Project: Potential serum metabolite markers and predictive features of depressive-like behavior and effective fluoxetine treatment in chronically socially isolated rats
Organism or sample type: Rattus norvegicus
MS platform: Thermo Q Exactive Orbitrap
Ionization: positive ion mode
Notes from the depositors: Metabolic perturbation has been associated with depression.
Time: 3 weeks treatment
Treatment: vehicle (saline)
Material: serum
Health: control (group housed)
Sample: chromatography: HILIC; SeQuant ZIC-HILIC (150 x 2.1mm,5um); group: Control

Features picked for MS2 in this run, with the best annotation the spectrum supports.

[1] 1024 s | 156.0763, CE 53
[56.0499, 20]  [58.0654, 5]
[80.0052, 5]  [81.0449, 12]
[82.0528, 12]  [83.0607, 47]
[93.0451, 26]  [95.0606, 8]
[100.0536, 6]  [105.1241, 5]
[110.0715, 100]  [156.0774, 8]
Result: Level 2: histidine | C6H9N3O2 | [M+H]+ | NC(Cc1c[nH]cn1)C(=O)O.
Assigned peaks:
  156.0774: precursor
  110.0715: C5H8N3+ histidine immonium
  95.0606: C5H7N2+ loss of CH3NO2
  93.0451: C5H5N2+ loss of CH5NO2
  83.0607: C4H7N2+ (piece *Cc1c[nH]cn1)
  81.0449: C4H5N2+ (piece *Cc1c[nH]cn1)
  56.0499: C3H6N+ loss of C3H4N2O2

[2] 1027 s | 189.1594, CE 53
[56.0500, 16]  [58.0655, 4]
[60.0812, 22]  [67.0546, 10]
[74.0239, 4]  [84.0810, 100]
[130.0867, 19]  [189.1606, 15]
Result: C9H20N2O2, seen as [M+H]+. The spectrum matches Nepsilon,nepsilon,nepsilon-trimethyllysine, C[N+](C)(C)CCCCC(N)C(=O)[O-] (MSI level 2). Belongs to Organic acids and derivatives > Carboxylic acids and derivatives.
Assigned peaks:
  189.1606: precursor
  130.0867: C6H12NO2+ loss of C3H9N
  84.0810: C5H10N+ loss of C4H11NO2
  74.0239: C2H4NO2+ loss of C7H17N
  67.0546: C5H7+ loss of C4H14N2O2
  60.0812: C3H10N+ protonated trimethylamine
  56.0500: C3H6N+ loss of C6H15NO2

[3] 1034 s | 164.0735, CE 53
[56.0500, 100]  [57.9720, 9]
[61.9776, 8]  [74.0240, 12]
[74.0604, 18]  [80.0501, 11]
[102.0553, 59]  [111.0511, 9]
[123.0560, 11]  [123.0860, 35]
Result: C6H14NO2S, seen as [M]+; assigned to S-methylmethionine, C[S+](C)CCC(N)C(=O)O. Likely class: Carboxylic acids and derivatives. Estimated probability 0.92.
Assigned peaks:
  102.0553: C4H8NO2+ (piece *CCC(N)C(=O)O)
  80.0501: C5H6N+ loss of CH8O2S
  74.0604: C3H8NO+ loss of C3H6OS
  74.0240: C2H4NO2+ loss of C4H10S
  56.0500: C3H6N+ loss of C3H8O2S
Candidates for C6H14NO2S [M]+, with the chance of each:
  S-methylmethionine, C[S+](C)CCC(N)C(=O)O, p=92%
  something else, p=8%

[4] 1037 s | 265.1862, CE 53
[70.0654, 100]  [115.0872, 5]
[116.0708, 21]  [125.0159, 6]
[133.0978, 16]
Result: Composition C10H25N4O4+; not identified further. Likely class: Carboxylic acids and derivatives. Estimated probability 1.00.
Assigned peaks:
  133.0978: C5H13N2O2+ loss of C5H12N2O2
  116.0708: C5H10NO2+ loss of C5H15N3O2
  115.0872: C5H11N2O+ loss of C5H14N2O3
  70.0654: C4H8N+ loss of C6H17N3O4
Candidates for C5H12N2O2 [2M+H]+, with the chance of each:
  Ornithine, NCCCC(N)C(=O)O, p=30%
  something else, p=70%

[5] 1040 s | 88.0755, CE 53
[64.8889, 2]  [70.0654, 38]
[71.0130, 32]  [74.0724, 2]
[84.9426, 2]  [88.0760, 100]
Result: Likely formula C4H9NO ([M+H]+, ion C4H10NO+). Estimated probability 0.95.
Assigned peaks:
  88.0760: precursor
  70.0654: C4H8N+ loss of H2O
Candidates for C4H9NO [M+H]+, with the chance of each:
  2-(1-Aziridinyl)ethanol, OCCN1CC1, p=29%
  Morpholine, C1COCCN1, p=9%
  N-butan-2-ylidenehydroxylamine, CCC(C)=NO, p=8%
  butanal oxime, CCCC=NO, p=8%
  something else, p=46%

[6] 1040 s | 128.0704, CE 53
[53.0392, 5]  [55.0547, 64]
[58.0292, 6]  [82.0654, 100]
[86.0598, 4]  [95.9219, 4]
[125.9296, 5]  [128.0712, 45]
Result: Composition C6H10NO2+; not identified further. Estimated probability 1.00.
Assigned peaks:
  128.0712: precursor
  86.0598: C4H8NO+ loss of C2H2O
  82.0654: C5H8N+ loss of CH2O2
  58.0292: C2H4NO+ loss of C4H6O
  55.0547: C4H7+ loss of C2H3NO2
  53.0392: C4H5+ loss of C2H5NO2

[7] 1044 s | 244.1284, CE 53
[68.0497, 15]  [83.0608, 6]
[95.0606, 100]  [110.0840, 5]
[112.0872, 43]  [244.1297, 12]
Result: Likely formula C10H17N3O4 ([M+H]+, ion C10H18N3O4+). Estimated probability 0.99.
Assigned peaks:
  244.1297: precursor
  112.0872: C5H10N3+ loss of C5H8O4
  95.0606: C5H7N2+ loss of C5H11NO4
  83.0608: C4H7N2+ loss of C6H11NO4
  68.0497: C4H6N+ loss of C6H12N2O4

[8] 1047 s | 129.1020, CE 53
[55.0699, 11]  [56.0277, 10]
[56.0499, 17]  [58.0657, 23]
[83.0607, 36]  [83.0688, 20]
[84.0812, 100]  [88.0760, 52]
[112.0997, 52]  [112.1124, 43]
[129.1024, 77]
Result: Composition C6H13N2O+; not identified further. Estimated probability 1.00.
Assigned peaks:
  129.1024: precursor
  88.0760: C4H10NO+ loss of C2H3N
  84.0812: C5H10N+ loss of CH3NO
  83.0607: C4H7N2+ loss of C2H6O
  58.0657: C3H8N+ loss of C3H5NO
  56.0499: C3H6N+ loss of C3H7NO

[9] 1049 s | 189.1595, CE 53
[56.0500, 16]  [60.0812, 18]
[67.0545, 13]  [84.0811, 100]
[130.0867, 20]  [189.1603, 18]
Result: Neutral formula C9H20N2O2 ([M+H]+); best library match Nepsilon,nepsilon,nepsilon-trimethyllysine, SMILES C[N+](C)(C)CCCCC(N)C(=O)[O-]. Class: Organic acids and derivatives / Carboxylic acids and derivatives.
Assigned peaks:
  189.1603: precursor
  130.0867: C6H12NO2+ loss of C3H9N
  84.0811: C5H10N+ loss of C4H11NO2
  67.0545: C5H7+ loss of C4H14N2O2
  60.0812: C3H10N+ protonated trimethylamine
  56.0500: C3H6N+ loss of C6H15NO2

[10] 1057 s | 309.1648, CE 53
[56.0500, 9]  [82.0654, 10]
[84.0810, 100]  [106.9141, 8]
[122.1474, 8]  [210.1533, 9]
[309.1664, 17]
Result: Likely formula C12H24N2O7 ([M+H]+, ion C12H25N2O7+). Estimated probability 0.95.
Assigned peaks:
  309.1664: precursor
  84.0810: C5H10N+
  82.0654: C5H8N+
  56.0500: C3H6N+
Candidates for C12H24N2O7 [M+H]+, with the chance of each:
  fructosyl-lysine, NC(CCCCNCC(=O)C(O)C(O)C(O)CO)C(=O)O, p=30%
  NCCCCC(NCC1(O)OC(CO)C(O)C1O)C(=O)O, p=5%
  NCCCCC(NCC1(O)OCC(O)C(O)C1O)C(=O)O, p=3%
  NCCCCC(NCC(=O)C(O)C(O)C(O)CO)C(=O)O, p=3%
  something else, p=59%

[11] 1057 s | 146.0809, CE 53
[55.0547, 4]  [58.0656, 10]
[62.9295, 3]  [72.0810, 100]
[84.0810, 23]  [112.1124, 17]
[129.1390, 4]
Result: Likely formula C6H11NO3 ([M+H]+, ion C6H12NO3+). Likely class: Carboxylic acids and derivatives. Estimated probability 0.96.
Assigned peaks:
  84.0810: C5H10N+ loss of CH2O3
  72.0810: C4H10N+ loss of C2H2O3
  58.0656: C3H8N+ loss of C3H4O3

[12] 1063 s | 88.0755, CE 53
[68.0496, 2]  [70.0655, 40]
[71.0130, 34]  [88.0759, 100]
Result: Likely formula C4H9NO ([M+H]+, ion C4H10NO+). Estimated probability 0.93.
Assigned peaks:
  88.0759: precursor
  70.0655: C4H8N+ loss of H2O
Candidates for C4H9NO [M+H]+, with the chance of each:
  2-(1-Aziridinyl)ethanol, OCCN1CC1, p=17%
  pyrrolidin-3-ol, OC1CCNC1, p=6%
  Morpholine, C1COCCN1, p=6%
  3-aminobutan-2-one, CC(=O)C(C)N, p=4%
  something else, p=67%

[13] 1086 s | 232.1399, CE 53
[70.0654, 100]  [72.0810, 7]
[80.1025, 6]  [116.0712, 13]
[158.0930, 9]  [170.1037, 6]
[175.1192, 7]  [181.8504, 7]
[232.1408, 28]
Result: Likely formula C8H17N5O3 ([M+H]+, ion C8H18N5O3+). Likely class: Carboxylic acids and derivatives. Estimated probability 0.96.
Assigned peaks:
  232.1408: precursor
  175.1192: C6H15N4O2+ loss of C2H3NO
  170.1037: C6H12N5O+ loss of C2H6O2
  158.0930: C6H12N3O2+ loss of C2H6N2O
  116.0712: C5H10NO2+ loss of C3H8N4O
  72.0810: C4H10N+ loss of C4H8N4O3
  70.0654: C4H8N+ loss of C4H10N4O3

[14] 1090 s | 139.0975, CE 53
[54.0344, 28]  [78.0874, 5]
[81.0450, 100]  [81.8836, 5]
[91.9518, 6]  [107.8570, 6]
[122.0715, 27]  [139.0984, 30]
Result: Composition C6H11N4+; not identified further. Likely class: Diazines. Estimated probability 1.00.
Assigned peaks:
  139.0984: precursor
  122.0715: C6H8N3+ loss of NH3
  81.0450: C4H5N2+ loss of C2H6N2
  54.0344: C3H4N+ loss of C3H7N3

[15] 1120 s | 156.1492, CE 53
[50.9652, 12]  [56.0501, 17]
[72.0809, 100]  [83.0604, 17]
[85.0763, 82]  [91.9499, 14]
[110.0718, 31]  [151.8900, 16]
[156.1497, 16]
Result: Likely formula C8H17N3 ([M+H]+, ion C8H18N3+). Estimated probability 0.92.
Assigned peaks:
  156.1497: precursor
  85.0763: C4H9N2+ loss of C4H9N
  83.0604: C4H7N2+ loss of C4H11N
  72.0809: C4H10N+ loss of C4H8N2
  56.0501: C3H6N+ loss of C5H12N2

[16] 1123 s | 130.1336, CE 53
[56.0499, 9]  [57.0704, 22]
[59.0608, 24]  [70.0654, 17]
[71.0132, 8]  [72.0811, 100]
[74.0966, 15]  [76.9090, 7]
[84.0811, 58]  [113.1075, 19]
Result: Likely formula C6H15N3 ([M+H]+, ion C6H16N3+). Likely class: Organonitrogen compounds. Estimated probability 0.98.
Assigned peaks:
  113.1075: C6H13N2+ loss of NH3
  84.0811: C5H10N+ loss of CH6N2
  74.0966: C4H12N+ loss of C2H4N2
  72.0811: C4H10N+ loss of C2H6N2
  70.0654: C4H8N+ loss of C2H8N2
  59.0608: C2H7N2+ loss of C4H9N
  57.0704: C4H9+ loss of C2H7N3
  56.0499: C3H6N+ loss of C3H10N2
Candidates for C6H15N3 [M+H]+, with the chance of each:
  N=CCNCCCCN (in silico), p=20%
  something else, p=80%

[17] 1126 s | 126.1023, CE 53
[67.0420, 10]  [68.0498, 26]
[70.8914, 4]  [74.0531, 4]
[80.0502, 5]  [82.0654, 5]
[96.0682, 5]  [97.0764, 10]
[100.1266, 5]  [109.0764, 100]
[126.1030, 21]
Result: Likely formula C6H11N3 ([M+H]+, ion C6H12N3+). Likely class: Organonitrogen compounds. Estimated probability 0.99.
Assigned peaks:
  126.1030: precursor
  109.0764: C6H9N2+ loss of NH3
  97.0764: C5H9N2+ loss of CH3N
  82.0654: C5H8N+ loss of CH4N2
  80.0502: C5H6N+ loss of CH6N2
  68.0498: C4H6N+ loss of C2H6N2

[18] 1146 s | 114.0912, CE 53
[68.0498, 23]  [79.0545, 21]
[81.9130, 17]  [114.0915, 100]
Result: Composition C6H12NO+; not identified further. Estimated probability 0.98.
Assigned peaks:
  114.0915: precursor
  79.0545: C6H7+ loss of H2O + NH3
  68.0498: C4H6N+ loss of C2H6O
Candidates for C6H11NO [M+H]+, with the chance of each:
  8-oxa-3-azabicyclo[3.2.1]octane, C1CC2CNCC1O2, p=12%
  7-oxabicyclo[2.2.1]heptan-2-amine, NC1CC2CCC1O2, p=10%
  [(1S,4R)-4-aminocyclopent-2-en-1-yl]methanol, NC1C=CC(CO)C1, p=4%
  (NE)-N-[(E)-hex-4-en-3-ylidene]hydroxylamine, CC=CC(CC)=NO, p=3%
  something else, p=71%

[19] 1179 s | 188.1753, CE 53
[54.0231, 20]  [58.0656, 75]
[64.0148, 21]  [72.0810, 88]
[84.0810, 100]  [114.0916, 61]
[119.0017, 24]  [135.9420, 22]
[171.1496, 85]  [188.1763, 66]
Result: Tentative: N8-Acetylspermidine (C9H21N3O, [M+H]+), CC(O)=NCCCCNCCCN, or a close isomer.
Assigned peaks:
  188.1763: precursor
  171.1496: C9H19N2O+ loss of NH3
  114.0916: C6H12NO+ loss of C3H10N2
  84.0810: C5H10N+ loss of C4H12N2O
  72.0810: C4H10N+ loss of C5H12N2O
  58.0656: C3H8N+ loss of C6H14N2O

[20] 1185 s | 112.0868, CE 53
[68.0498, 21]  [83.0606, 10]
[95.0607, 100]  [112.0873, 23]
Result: [M+H]+ of Histamine (C5H9N3); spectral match. n1c[nH]cc1CCN.
Assigned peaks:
  112.0873: precursor
  95.0607: C5H7N2+ loss of NH3
  83.0606: C4H7N2+ loss of CH3N
  68.0498: C4H6N+ loss of CH4N2
